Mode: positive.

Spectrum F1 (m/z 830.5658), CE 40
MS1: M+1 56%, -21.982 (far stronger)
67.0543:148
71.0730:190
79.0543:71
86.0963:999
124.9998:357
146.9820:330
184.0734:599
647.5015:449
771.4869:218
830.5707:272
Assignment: Ion C46H82NNaO8P+, likely [M+Na]+ of C46H82NO8P; structure open. (p = 0.90). It comes off at 16.1 min.
Peaks:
67.0543 = C5H7+
79.0543 = C6H7+
86.0963 = C5H12N+
146.9820 = C2H5NaO4P+
830.5707 = precursor

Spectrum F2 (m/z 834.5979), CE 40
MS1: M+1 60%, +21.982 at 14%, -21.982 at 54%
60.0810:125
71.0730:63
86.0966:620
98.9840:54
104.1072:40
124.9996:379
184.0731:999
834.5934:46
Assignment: Fragments are those of a phosphatidylcholine. Mass fits PC 40:6, C48H84NO8P, as [M+H]+. Sum composition; the individual chains are not resolved. It comes off at 16.1 min.
Peaks:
60.0810 = C3H10N+
86.0966 = C5H12N+
98.9840 = H4O4P+
104.1072 = C5H14NO+
124.9996 = C2H6O4P+
184.0731 = C5H15NO4P+
834.5934 = precursor

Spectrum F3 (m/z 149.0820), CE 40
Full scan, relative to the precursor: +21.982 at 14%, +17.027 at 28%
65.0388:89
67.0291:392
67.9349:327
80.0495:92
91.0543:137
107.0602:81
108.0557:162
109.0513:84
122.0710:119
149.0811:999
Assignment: Ion formula C7H9N4+; adduct and structure open. (p = 1.00). It comes off at 16.2 min.
Peaks:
65.0388 = C5H5+ (loss of C2H4N4)
67.0291 = C3H3N2+ (loss of C4H6N2)
80.0495 = C5H6N+ (loss of C2H3N3)
107.0602 = C6H7N2+ (loss of CH2N2)
108.0557 = C5H6N3+ (loss of C2H3N)
109.0513 = C4H5N4+ (loss of C3H4)
122.0710 = C6H8N3+ (loss of HCN)
149.0811 = precursor

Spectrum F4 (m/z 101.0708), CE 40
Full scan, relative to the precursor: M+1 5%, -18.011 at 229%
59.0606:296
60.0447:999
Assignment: Ion formula C4H9N2O+; adduct and structure open. (p = 1.00). It comes off at 16.2 min.
Peaks:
59.0606 = C2H7N2+ (loss of C2H2O)
60.0447 = C2H6NO+ (loss of C2H3N)

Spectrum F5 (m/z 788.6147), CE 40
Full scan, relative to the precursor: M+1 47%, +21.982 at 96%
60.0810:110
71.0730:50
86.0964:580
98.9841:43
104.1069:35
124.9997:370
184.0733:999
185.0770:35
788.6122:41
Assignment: Fragments are those of a phosphatidylcholine. Mass fits PC 36:1, C44H86NO8P, as [M+H]+. It comes off at 16.2 min.
Peaks:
60.0810 = C3H10N+
86.0964 = C5H12N+
98.9841 = H4O4P+
124.9997 = C2H6O4P+
184.0733 = C5H15NO4P+
788.6122 = precursor

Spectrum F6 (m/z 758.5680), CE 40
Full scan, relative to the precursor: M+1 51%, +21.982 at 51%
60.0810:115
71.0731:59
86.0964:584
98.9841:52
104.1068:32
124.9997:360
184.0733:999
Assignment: Fragments are those of a phosphatidylcholine. Mass fits PC 34:2, C42H80NO8P, as [M+H]+. It comes off at 16.2 min.
Peaks:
60.0810 = C3H10N+
86.0964 = C5H12N+
98.9841 = H4O4P+
124.9997 = C2H6O4P+
184.0733 = C5H15NO4P+

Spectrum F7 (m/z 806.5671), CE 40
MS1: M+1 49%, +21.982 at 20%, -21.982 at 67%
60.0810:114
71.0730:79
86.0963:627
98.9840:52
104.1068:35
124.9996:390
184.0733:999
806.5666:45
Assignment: [M+H]+ of PC 38:6, C46H80NO8P. (p = 0.99). It comes off at 16.2 min.
Peaks:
60.0810 = C3H10N+
86.0963 = C5H12N+
98.9840 = H4O4P+
124.9996 = C2H6O4P+
184.0733 = C5H15NO4P+
806.5666 = precursor

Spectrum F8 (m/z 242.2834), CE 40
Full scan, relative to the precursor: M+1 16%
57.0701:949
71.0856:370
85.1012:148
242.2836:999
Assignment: Ion formula C16H36N+; adduct and structure open. (p = 1.00). It comes off at 16.2 min.
Peaks:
57.0701 = C4H9+
71.0856 = C5H11+
85.1012 = C6H13+
242.2836 = precursor

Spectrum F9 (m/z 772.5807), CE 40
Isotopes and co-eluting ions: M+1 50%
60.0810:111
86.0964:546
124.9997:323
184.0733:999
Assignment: Ion formula C43H83NO8P+; adduct and structure open. Likely class: Glycerophospholipids. (p = 0.99). It comes off at 16.3 min.
Peaks:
60.0810 = C3H10N+
86.0964 = C5H12N+
124.9997 = C2H6O4P+
184.0733 = C5H15NO4P+

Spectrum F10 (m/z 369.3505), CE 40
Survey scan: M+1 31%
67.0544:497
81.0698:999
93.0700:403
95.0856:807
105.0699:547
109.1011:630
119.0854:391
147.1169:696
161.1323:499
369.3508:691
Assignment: Ion formula C27H45+; adduct and structure open. Likely class: Steroids and steroid derivatives. (p = 1.00). It comes off at 16.3 min.
Peaks:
67.0544 = C5H7+
81.0698 = C6H9+
93.0700 = C7H9+
95.0856 = C7H11+
105.0699 = C8H9+
109.1011 = C8H13+
119.0854 = C9H11+
147.1169 = C11H15+
161.1323 = C12H17+
369.3508 = precursor

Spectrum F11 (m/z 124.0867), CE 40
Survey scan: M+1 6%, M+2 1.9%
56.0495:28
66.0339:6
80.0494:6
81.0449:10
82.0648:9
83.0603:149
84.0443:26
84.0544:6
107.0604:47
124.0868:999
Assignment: Ion formula C6H10N3+; adduct and structure open. (p = 1.00). It comes off at 16.3 min.
Peaks:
56.0495 = C3H6N+ (loss of C3H4N2)
66.0339 = C4H4N+ (loss of C2H6N2)
81.0449 = C4H5N2+ (loss of C2H5N)
82.0648 = C5H8N+ (loss of CH2N2)
83.0603 = C4H7N2+ (loss of C2H3N)
107.0604 = C6H7N2+ (loss of NH3)
124.0868 = precursor

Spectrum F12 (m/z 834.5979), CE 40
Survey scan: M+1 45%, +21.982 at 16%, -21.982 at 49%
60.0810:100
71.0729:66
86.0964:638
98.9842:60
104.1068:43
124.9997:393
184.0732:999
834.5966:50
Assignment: Level 3: PC 40:6 | C48H84NO8P | [M+H]+. It comes off at 16.3 min.
Peaks:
60.0810 = C3H10N+
86.0964 = C5H12N+
98.9842 = H4O4P+
104.1068 = C5H14NO+
124.9997 = C2H6O4P+
184.0732 = C5H15NO4P+
834.5966 = precursor

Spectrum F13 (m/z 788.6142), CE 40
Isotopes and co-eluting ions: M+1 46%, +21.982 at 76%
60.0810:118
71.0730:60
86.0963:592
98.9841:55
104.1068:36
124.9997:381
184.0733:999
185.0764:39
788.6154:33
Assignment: phosphatidylcholine; PC 36:1; C44H86NO8P; [M+H]+. Sum composition; the individual chains are not resolved. It comes off at 16.4 min.
Peaks:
60.0810 = C3H10N+
86.0963 = C5H12N+
98.9841 = H4O4P+
124.9997 = C2H6O4P+
184.0733 = C5H15NO4P+
788.6154 = precursor

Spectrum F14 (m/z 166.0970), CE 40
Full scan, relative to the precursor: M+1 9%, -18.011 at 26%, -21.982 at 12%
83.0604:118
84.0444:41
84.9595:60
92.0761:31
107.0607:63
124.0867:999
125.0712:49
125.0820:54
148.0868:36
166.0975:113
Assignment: Ion C8H12N3O+, likely [M+H]+ of C8H11N3O; structure open. (p = 0.84). It comes off at 16.4 min.
Peaks:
83.0604 = C4H7N2+ (loss of C4H5NO)
84.0444 = C4H6NO+ (loss of C4H6N2)
107.0607 = C6H7N2+ (loss of C2H5NO)
124.0867 = C6H10N3+ (loss of C2H2O)
125.0712 = C6H9N2O+ (loss of C2H3N)
166.0975 = precursor

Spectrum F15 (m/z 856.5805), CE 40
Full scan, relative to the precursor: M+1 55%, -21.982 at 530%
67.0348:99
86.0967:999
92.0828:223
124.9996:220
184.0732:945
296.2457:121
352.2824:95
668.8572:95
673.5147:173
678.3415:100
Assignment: Ion formula C48H84NNaO8P+; adduct and structure open. Likely class: Glycerophospholipids. Another ion of the same compound would help confirm this. (p = 0.97). It comes off at 16.4 min.
Peaks:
86.0967 = C5H12N+
352.2824 = C19H39NNaO3+

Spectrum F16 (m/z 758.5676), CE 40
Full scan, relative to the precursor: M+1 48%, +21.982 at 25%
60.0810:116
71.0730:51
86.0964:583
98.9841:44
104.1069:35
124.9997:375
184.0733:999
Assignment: PC 34:2, C42H80NO8P, [M+H]+; phosphatidylcholine by its class-specific fragments. It comes off at 16.4 min.
Peaks:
60.0810 = C3H10N+
86.0964 = C5H12N+
98.9841 = H4O4P+
124.9997 = C2H6O4P+
184.0733 = C5H15NO4P+

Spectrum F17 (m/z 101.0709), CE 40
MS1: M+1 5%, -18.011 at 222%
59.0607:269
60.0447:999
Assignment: Ion formula C4H9N2O+; adduct and structure open. (p = 1.00). It comes off at 16.4 min.
Peaks:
59.0607 = C2H7N2+ (loss of C2H2O)
60.0447 = C2H6NO+ (loss of C2H3N)

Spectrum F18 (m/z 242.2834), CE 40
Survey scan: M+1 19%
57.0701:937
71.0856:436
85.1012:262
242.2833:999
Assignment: Ion formula C16H36N+; adduct and structure open. Likely class: Organonitrogen compounds. (p = 1.00). It comes off at 16.4 min.
Peaks:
57.0701 = C4H9+
71.0856 = C5H11+
85.1012 = C6H13+
242.2833 = precursor

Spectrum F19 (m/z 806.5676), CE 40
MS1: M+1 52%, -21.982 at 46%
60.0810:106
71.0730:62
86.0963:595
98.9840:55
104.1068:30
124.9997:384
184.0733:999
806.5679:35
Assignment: phosphatidylcholine; PC 38:6; C46H80NO8P; [M+H]+. It comes off at 16.5 min.
Peaks:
60.0810 = C3H10N+
86.0963 = C5H12N+
98.9840 = H4O4P+
124.9997 = C2H6O4P+
184.0733 = C5H15NO4P+
806.5679 = precursor

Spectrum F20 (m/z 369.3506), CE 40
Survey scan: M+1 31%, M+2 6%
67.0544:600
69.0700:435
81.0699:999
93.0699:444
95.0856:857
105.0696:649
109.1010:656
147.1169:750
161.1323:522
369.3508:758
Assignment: Ion formula C27H45+; adduct and structure open. (p = 1.00). It comes off at 16.5 min.
Peaks:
67.0544 = C5H7+
69.0700 = C5H9+
81.0699 = C6H9+
93.0699 = C7H9+
95.0856 = C7H11+
105.0696 = C8H9+
109.1010 = C8H13+
147.1169 = C11H15+
161.1323 = C12H17+
369.3508 = precursor

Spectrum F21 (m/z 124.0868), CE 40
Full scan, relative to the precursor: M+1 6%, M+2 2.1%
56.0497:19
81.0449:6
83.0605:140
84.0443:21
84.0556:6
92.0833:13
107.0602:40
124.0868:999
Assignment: Ion formula C6H10N3+; adduct and structure open. (p = 1.00). It comes off at 16.5 min.
Peaks:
56.0497 = C3H6N+ (loss of C3H4N2)
81.0449 = C4H5N2+ (loss of C2H5N)
83.0605 = C4H7N2+ (loss of C2H3N)
84.0556 = C3H6N3+ (loss of C3H4)
107.0602 = C6H7N2+ (loss of NH3)
124.0868 = precursor

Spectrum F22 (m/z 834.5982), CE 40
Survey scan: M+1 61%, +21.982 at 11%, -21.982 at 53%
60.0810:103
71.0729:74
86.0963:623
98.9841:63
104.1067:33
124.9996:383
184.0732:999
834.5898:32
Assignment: Lipid: PC 40:6 (C48H84NO8P, [M+H]+). It comes off at 16.5 min.
Peaks:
60.0810 = C3H10N+
86.0963 = C5H12N+
98.9841 = H4O4P+
124.9996 = C2H6O4P+
184.0732 = C5H15NO4P+

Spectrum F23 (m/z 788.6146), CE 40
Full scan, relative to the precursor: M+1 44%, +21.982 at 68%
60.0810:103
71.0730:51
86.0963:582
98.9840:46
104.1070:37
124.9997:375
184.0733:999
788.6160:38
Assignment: Level 3: PC 36:1 | C44H86NO8P | [M+H]+. Sum composition; the individual chains are not resolved. It comes off at 16.5 min.
Peaks:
60.0810 = C3H10N+
86.0963 = C5H12N+
98.9840 = H4O4P+
124.9997 = C2H6O4P+
184.0733 = C5H15NO4P+
788.6160 = precursor

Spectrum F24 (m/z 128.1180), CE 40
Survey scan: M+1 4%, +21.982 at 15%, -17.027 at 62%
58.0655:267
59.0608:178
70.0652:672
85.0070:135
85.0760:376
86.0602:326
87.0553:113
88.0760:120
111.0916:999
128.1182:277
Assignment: Ion C6H14N3+, likely [M+H]+ of C6H13N3; structure open. (p = 0.89). It comes off at 16.6 min.
Structure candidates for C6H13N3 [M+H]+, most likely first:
2-(2-methyl-4,5-dihydroimidazol-1-yl)ethanamine, CC1=NCCN1CCN (0.23)
(2-methyl-1,4,5,6-tetrahydropyrimidin-6-yl)methanamine, CC1=NCCC(CN)N1 (0.06)
2,6-dimethyl-1,4,5,6-tetrahydropyrimidin-4-amine, CC1=NC(N)CC(C)N1 (0.04)
something else (0.67)
Peaks:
58.0655 = C3H8N+ (loss of C3H6N2)
59.0608 = C2H7N2+ (loss of C4H7N)
70.0652 = C4H8N+ (loss of C2H6N2)
85.0760 = C4H9N2+ (loss of C2H5N)
111.0916 = C6H11N2+ (loss of NH3)
128.1182 = precursor

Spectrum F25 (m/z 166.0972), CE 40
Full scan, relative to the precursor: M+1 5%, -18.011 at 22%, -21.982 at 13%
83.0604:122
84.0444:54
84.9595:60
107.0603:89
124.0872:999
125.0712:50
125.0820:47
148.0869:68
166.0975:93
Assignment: Ion C8H12N3O+, likely [M+H]+ of C8H11N3O; structure open. (p = 0.90). It comes off at 16.6 min.
Peaks:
83.0604 = C4H7N2+ (loss of C4H5NO)
84.0444 = C4H6NO+ (loss of C4H6N2)
107.0603 = C6H7N2+ (loss of C2H5NO)
124.0872 = C6H10N3+ (loss of C2H2O)
125.0712 = C6H9N2O+ (loss of C2H3N)
148.0869 = C8H10N3+ (loss of H2O)
166.0975 = precursor

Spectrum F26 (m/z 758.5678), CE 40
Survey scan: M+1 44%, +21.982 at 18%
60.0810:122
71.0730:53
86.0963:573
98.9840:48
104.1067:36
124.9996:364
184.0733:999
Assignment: PC 34:2, C42H80NO8P, [M+H]+; phosphatidylcholine by its class-specific fragments. It comes off at 16.6 min.
Peaks:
60.0810 = C3H10N+
86.0963 = C5H12N+
98.9840 = H4O4P+
124.9996 = C2H6O4P+
184.0733 = C5H15NO4P+

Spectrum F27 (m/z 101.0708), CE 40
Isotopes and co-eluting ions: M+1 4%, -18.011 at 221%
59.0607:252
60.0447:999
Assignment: Ion formula C4H9N2O+; adduct and structure open. (p = 1.00). It comes off at 16.6 min.
Peaks:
59.0607 = C2H7N2+ (loss of C2H2O)
60.0447 = C2H6NO+ (loss of C2H3N)

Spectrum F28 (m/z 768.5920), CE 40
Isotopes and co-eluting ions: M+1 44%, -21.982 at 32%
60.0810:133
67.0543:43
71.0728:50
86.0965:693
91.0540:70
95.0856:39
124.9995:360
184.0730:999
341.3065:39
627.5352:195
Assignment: Level 3: PC O-36:4 | C44H82NO7P | [M+H]+. Sum composition; the individual chains are not resolved. It comes off at 16.6 min.
Peaks:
60.0810 = C3H10N+
67.0543 = C5H7+
86.0965 = C5H12N+
91.0540 = C7H7+
124.9995 = C2H6O4P+
184.0730 = C5H15NO4P+
627.5352 = C41H71O4+

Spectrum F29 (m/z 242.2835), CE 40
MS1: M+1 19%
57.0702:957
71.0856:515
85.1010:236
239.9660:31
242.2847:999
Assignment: Ion formula C16H36N+; adduct and structure open. (p = 1.00). It comes off at 16.6 min.
Peaks:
57.0702 = C4H9+
71.0856 = C5H11+
85.1010 = C6H13+
242.2847 = precursor

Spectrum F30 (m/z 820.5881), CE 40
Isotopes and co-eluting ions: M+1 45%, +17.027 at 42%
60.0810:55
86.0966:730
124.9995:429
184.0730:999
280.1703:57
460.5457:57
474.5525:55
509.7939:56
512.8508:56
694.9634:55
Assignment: Ion C47H83NO8P+, likely [M+H]+ of C47H82NO8P; structure open. Likely class: Glycerophospholipids. (p = 0.95). It comes off at 16.6 min.
Peaks:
60.0810 = C3H10N+
86.0966 = C5H12N+
124.9995 = C2H6O4P+
184.0730 = C5H15NO4P+
280.1703 = C19H22NO+

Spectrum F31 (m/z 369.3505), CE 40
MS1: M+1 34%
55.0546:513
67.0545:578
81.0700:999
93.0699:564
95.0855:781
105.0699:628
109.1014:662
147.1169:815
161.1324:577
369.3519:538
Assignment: Ion formula C27H45+; adduct and structure open. (p = 1.00). It comes off at 16.6 min.
Peaks:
55.0546 = C4H7+
67.0545 = C5H7+
81.0700 = C6H9+
93.0699 = C7H9+
95.0855 = C7H11+
105.0699 = C8H9+
109.1014 = C8H13+
147.1169 = C11H15+
161.1324 = C12H17+
369.3519 = precursor

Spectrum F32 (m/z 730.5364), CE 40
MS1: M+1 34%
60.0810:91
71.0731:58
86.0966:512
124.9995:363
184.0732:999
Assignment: PC 32:2, C40H76NO8P, [M+H]+; phosphatidylcholine by its class-specific fragments. Sum composition; the individual chains are not resolved. It comes off at 16.7 min.
Peaks:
60.0810 = C3H10N+
86.0966 = C5H12N+
124.9995 = C2H6O4P+
184.0732 = C5H15NO4P+

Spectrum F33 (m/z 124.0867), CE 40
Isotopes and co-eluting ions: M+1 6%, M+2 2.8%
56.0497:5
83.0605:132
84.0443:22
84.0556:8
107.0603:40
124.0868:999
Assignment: Ion formula C6H10N3+; adduct and structure open. (p = 1.00). It comes off at 16.7 min.
Peaks:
83.0605 = C4H7N2+ (loss of C2H3N)
84.0556 = C3H6N3+ (loss of C3H4)
107.0603 = C6H7N2+ (loss of NH3)
124.0868 = precursor

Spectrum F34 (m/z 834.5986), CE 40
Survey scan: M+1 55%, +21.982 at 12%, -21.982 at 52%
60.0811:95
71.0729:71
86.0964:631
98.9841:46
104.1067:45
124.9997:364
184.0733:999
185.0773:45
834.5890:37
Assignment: PC 40:6, C48H84NO8P, [M+H]+; phosphatidylcholine by its class-specific fragments. Only the total of carbons and double bonds is known. It comes off at 16.7 min.
Peaks:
60.0811 = C3H10N+
86.0964 = C5H12N+
98.9841 = H4O4P+
104.1067 = C5H14NO+
124.9997 = C2H6O4P+
184.0733 = C5H15NO4P+

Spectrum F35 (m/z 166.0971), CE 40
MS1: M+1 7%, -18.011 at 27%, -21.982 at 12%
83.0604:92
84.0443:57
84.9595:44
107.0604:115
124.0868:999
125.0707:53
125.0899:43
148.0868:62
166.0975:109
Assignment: Ion C8H12N3O+, likely [M+H]+ of C8H11N3O; structure open. (p = 0.90). It comes off at 16.7 min.
Peaks:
83.0604 = C4H7N2+ (loss of C4H5NO)
84.0443 = C4H6NO+ (loss of C4H6N2)
107.0604 = C6H7N2+ (loss of C2H5NO)
124.0868 = C6H10N3+ (loss of C2H2O)
125.0707 = C6H9N2O+ (loss of C2H3N)
148.0868 = C8H10N3+ (loss of H2O)
166.0975 = precursor

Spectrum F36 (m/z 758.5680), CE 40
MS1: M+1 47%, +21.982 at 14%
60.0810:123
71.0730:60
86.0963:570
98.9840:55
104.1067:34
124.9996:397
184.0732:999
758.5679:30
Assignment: Fragments are those of a phosphatidylcholine. Mass fits PC 34:2, C42H80NO8P, as [M+H]+. It comes off at 16.8 min.
Peaks:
60.0810 = C3H10N+
86.0963 = C5H12N+
98.9840 = H4O4P+
124.9996 = C2H6O4P+
184.0732 = C5H15NO4P+
758.5679 = precursor

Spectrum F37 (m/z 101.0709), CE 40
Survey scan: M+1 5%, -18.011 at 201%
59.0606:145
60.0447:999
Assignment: Ion formula C4H9N2O+; adduct and structure open. (p = 1.00). It comes off at 16.8 min.
Peaks:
59.0606 = C2H7N2+ (loss of C2H2O)
60.0447 = C2H6NO+ (loss of C2H3N)

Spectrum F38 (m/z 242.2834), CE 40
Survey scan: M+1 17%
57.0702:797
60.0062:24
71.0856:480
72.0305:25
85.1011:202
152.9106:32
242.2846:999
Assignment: Ion formula C16H36N+; adduct and structure open. (p = 1.00). It comes off at 16.8 min.
Peaks:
57.0702 = C4H9+
71.0856 = C5H11+
85.1011 = C6H13+
242.2846 = precursor

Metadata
Organism: Canis lupus familiaris
Acquired on: Thermo Q Exactive Orbitrap
Material: serum
Run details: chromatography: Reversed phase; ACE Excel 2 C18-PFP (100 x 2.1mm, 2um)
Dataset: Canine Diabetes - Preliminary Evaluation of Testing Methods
